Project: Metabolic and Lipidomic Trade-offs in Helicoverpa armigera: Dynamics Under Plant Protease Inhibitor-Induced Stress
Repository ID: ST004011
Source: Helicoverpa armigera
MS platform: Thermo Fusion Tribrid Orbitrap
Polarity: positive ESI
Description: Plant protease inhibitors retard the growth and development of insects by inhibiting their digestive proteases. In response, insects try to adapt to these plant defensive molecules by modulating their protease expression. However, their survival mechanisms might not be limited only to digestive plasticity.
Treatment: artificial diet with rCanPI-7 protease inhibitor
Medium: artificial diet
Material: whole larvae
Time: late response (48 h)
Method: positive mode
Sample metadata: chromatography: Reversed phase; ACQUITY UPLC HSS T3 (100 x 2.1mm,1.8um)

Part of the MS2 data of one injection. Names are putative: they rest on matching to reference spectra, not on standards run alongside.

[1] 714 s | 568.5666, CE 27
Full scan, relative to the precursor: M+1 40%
256.2617:1% (C16H34NO+), 283.2610:9% (C18H35O2+), 284.2926:16% (C18H38NO+), 302.3029:1%, 311.2921:13% (C20H39O2+)
312.3237:12% (C20H42NO+), 339.3234:1% (C22H43O2+), 568.5624:100% (precursor)
Identity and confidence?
The ion is C36H74NO3+. Class: Fatty Acyls. (p = 0.99)

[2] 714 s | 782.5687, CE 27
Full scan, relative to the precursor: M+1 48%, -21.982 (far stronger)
86.0959:11% (C5H12N+), 146.9808:38% (C2H5NaO4P+), 184.0720:100%, 577.5150:17%, 599.4967:48% (C37H68NaO4+)
723.4886:19% (C39H73NaO8P+), 782.5617:14% (precursor)
Which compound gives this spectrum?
The ion is C42H82NNaO8P+. Class: Glycerophospholipids. (p = 0.97)

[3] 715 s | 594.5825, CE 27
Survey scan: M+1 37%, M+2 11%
88.0752:1%, 283.2609:23% (C18H35O2+), 338.3391:30% (C22H44NO+), 356.3496:1% (C22H46NO2+), 594.5777:100% (precursor)
Which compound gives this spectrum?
The ion is C38H76NO3+. (p = 0.98)

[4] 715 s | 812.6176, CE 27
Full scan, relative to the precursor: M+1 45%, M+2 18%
86.0960:3%, 184.0721:100% (C5H15NO4P+)
Best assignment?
Lipid PC 38:3 (C46H86NO8P, [M+H]+); chains and positions are not fixed. (p = 0.96)

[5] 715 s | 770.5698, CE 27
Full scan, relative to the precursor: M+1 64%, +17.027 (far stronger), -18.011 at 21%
81.0695:2%, 86.0960:5% (C5H12N+), 95.0851:3%, 146.9807:3%, 184.0720:100% (C5H15NO4P+)
570.5180:3%, 629.5460:52% (C41H73O4+), 694.5092:2%
What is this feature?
The ion is C43H81NO8P+. (p = 1.00)

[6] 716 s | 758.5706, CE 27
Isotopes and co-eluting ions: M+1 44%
86.0960:3%, 184.0721:100% (C5H15NO4P+), 617.5464:8% (C40H73O4+)
What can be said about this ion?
The ion is C42H81NO8P+. (p = 1.00)

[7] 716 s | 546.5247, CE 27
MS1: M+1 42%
206.1889:100% (C14H24N+), 234.2200:16% (C16H28N+), 528.5104:5% (C36H66NO+)
Annotation?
The ion is C36H68NO2+. (p = 1.00)

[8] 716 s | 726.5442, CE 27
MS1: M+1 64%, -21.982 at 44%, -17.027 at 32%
81.0695:9% (C6H9+), 93.0694:4%, 95.0850:11% (C7H11+), 97.1007:3%, 107.0850:4% (C8H11+)
109.1007:7% (C8H13+), 121.1004:7% (C9H13+), 123.1159:3%, 135.1161:5% (C10H15+), 149.1318:3%
294.3136:7% (C20H40N+), 307.2973:6% (C21H39O+), 335.2557:100% (C21H35O3+), 337.2713:45% (C21H37O3+), 390.2741:12% (C20H41NO4P+)
392.2896:31% (C20H43NO4P+), 585.5213:3%, 685.4308:11%
Which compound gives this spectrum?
The ion is C41H77NO7P+. (p = 0.98)

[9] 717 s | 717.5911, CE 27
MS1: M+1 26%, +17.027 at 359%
86.0959:3%, 184.0720:100% (C5H15NO4P+), 576.5021:7%
What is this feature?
Likely formula C40H81N2O6P ([M+H]+, ion C40H82N2O6P+). Class: Sphingolipids. (p = 1.00)

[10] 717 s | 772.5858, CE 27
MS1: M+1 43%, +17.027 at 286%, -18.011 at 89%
86.0960:3%, 184.0720:100% (C5H15NO4P+), 236.2356:3%
Identity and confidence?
The ion is C43H83NO8P+. (p = 1.00)

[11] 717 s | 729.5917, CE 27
81.0695:6% (C6H9+), 83.0851:3%, 95.0851:7% (C7H11+), 97.1007:4%, 109.1006:5% (C8H13+)
121.1005:4%, 123.1161:3%, 184.0721:100% (C5H15NO4P+), 294.3136:6% (C20H40N+), 295.3170:5%
307.2976:5% (C21H39O+), 308.3009:5%, 337.2715:79% (C21H37O3+), 338.2748:80%, 392.2899:23% (C20H43NO4P+)
393.2932:21%, 427.2489:4%, 588.5399:4%
Annotation?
Lipid SM 36:2;O2 (C41H81N2O6P, [M+H]+); chains and positions are not fixed. (p = 0.93)

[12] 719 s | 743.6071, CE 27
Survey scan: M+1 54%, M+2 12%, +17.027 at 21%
86.0960:2%, 184.0720:100% (C5H15NO4P+), 602.5145:3%
Best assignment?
[M+H]+ of SM 37:2;O2, C42H83N2O6P (rule-based lipid annotation). Sum composition; the individual chains are not resolved.

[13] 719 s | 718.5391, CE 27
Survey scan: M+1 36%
81.0695:2%, 83.0850:2%, 95.0850:5% (C7H11+), 97.1007:2%, 109.1006:3%
123.1161:2%, 184.0720:32% (C5H15NO4P+), 185.0756:4%, 239.2352:3%, 265.2506:5% (C18H33O+)
577.5150:100% (C37H69O4+)
Annotation?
The ion is C39H77NO8P+. (p = 1.00)

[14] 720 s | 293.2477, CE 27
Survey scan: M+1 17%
81.0694:82% (C6H9+), 93.0694:14% (C7H9+), 95.0850:100% (C7H11+), 107.0848:14% (C8H11+), 109.1005:46% (C8H13+)
121.1004:17% (C9H13+), 123.1160:21% (C9H15+), 131.0847:10% (C10H11+), 133.1003:7% (C10H13+), 135.1159:12% (C10H15+)
137.1314:12% (C10H17+), 145.1001:8% (C11H13+), 147.1160:6% (C11H15+), 149.1313:13% (C11H17+), 159.1158:9% (C12H15+)
173.1312:16%, 187.1468:7%, 243.2086:7% (C18H27+)
Which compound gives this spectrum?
Likely formula C19H32O2 ([M+H]+, ion C19H33O2+). (p = 0.93)

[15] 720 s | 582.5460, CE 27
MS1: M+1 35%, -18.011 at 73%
121.1005:3%, 196.2045:23% (C13H26N+), 208.2044:100% (C14H26N+), 224.2358:5% (C15H30N+), 226.2148:11% (C14H28NO+)
236.2355:27% (C16H30N+), 254.2460:3%, 285.2399:4%, 298.2716:4% (C18H36NO2+), 326.3029:16% (C20H40NO2+)
337.2705:2%, 354.3337:5% (C22H44NO2+), 356.3495:3%, 534.5207:9% (C35H68NO2+), 546.5204:16% (C36H68NO2+)
564.5310:6% (C36H70NO3+)
Which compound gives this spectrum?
The ion is C36H72NO4+. (p = 1.00)

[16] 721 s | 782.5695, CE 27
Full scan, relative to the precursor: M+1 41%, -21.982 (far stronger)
86.0959:8% (C5H12N+), 146.9807:21% (C2H5NaO4P+), 184.0720:100%, 577.5150:9%, 599.4967:25%
723.4883:10%, 782.5619:8% (precursor)
Best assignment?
C42H82NO8P, seen as [M+Na]+: PC 34:1.

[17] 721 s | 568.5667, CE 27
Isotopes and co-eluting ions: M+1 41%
256.2618:1% (C16H34NO+), 283.2610:9% (C18H35O2+), 284.2926:15% (C18H38NO+), 302.3033:1%, 311.2921:12% (C20H39O2+)
312.3237:11% (C20H42NO+), 330.3343:1%, 339.3233:1%, 568.5623:100% (precursor)
Identity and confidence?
The ion is C36H74NO3+. (p = 0.99)

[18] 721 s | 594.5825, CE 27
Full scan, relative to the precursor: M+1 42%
81.0692:1%, 88.0752:1%, 95.0849:1%, 109.1005:1%, 283.2609:22% (C18H35O2+)
313.2713:3% (C19H37O3+), 314.2745:4%, 337.2712:2%, 338.2753:2%, 338.3391:29% (C22H44NO+)
356.3495:1% (C22H46NO2+), 576.5026:3%, 594.5776:100% (precursor)
Annotation?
The ion is C38H76NO3+. (p = 0.98)

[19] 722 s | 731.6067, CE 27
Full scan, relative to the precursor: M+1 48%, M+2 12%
86.0960:3%, 184.0721:100% (C5H15NO4P+)
Which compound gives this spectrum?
The ion is C41H84N2O6P+. (p = 1.00)

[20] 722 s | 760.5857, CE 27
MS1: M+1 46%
86.0960:3%, 184.0721:100% (C5H15NO4P+)
Best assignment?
Likely formula C42H82NO8P ([M+H]+, ion C42H83NO8P+). (p = 0.94)
